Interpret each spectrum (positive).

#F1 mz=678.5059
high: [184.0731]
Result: C36H73NO8P+; most likely C36H72NO8P as [M+H]+. No structure assigned. Class: Glycerophospholipids. tR 572 s. Energy setting: 30.
Fragment ions: 184.0731 = C5H15NO4P+

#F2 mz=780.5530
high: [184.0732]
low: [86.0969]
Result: C44H79NO8P+; most likely C44H78NO8P as [M+H]+. No structure assigned. Class: Glycerophospholipids. tR 576 s. Energy setting: 30.
Fragment ions: 86.0969 = C5H12N+ | 184.0732 = C5H15NO4P+

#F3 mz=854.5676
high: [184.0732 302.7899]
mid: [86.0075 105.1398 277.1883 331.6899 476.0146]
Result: phosphatidylcholine; PC 42:10; C50H80NO8P; [M+H]+. tR 573 s. Energy setting: 30.
Fragment ions: 184.0732 = C5H15NO4P+

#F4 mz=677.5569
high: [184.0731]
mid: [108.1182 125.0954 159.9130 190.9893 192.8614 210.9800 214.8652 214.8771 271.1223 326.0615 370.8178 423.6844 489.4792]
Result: sphingomyelin; SM 32:0;O2; C37H77N2O6P; [M+H]+. tR 571 s. Energy setting: 30.
Fragment ions: 184.0731 = C5H15NO4P+

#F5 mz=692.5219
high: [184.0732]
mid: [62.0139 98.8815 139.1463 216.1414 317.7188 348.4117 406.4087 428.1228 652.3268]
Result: [M+H]+ of PC 29:0, C37H74NO8P (rule-based lipid annotation). tR 575 s. Energy setting: 30.
Fragment ions: 184.0732 = C5H15NO4P+

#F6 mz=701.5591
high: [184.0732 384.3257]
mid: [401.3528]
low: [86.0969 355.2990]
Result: Level 3: SM 34:2;O2 | C39H77N2O6P | [M+H]+. Sum composition; the individual chains are not resolved. tR 575 s. Energy setting: 30.
Fragment ions: 86.0969 = C5H12N+ | 184.0732 = C5H15NO4P+

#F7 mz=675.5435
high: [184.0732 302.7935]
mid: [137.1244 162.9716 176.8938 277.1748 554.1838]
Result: sphingomyelin; SM 32:1;O2; C37H75N2O6P; [M+H]+. tR 569 s. Energy setting: 30.
Fragment ions: 184.0732 = C5H15NO4P+

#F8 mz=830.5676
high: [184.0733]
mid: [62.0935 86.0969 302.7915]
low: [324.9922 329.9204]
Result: Lipid: PC 40:8 (C48H80NO8P, [M+H]+). tR 572 s. Energy setting: 30.
Fragment ions: 86.0969 = C5H12N+ | 184.0733 = C5H15NO4P+

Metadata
Acquired on: Thermo Q Exactive HF-X Orbitrap
Study design: Hep3B liver cells expressing wild type or I148M mutant PNPLA3 were grown with or without oleic acid to study effects on the cellular lipidome. The design crosses genotype with oleic acid supplementation, with three biological replicates and technical injections each.
Method: data-dependent MS2, positive mode
Run type: pooled QC
Sample: chromatography: Reversed phase; Thermo Accucore C30 (150 x 2.1mm,2.6um); material: Hep3B Cells
Study: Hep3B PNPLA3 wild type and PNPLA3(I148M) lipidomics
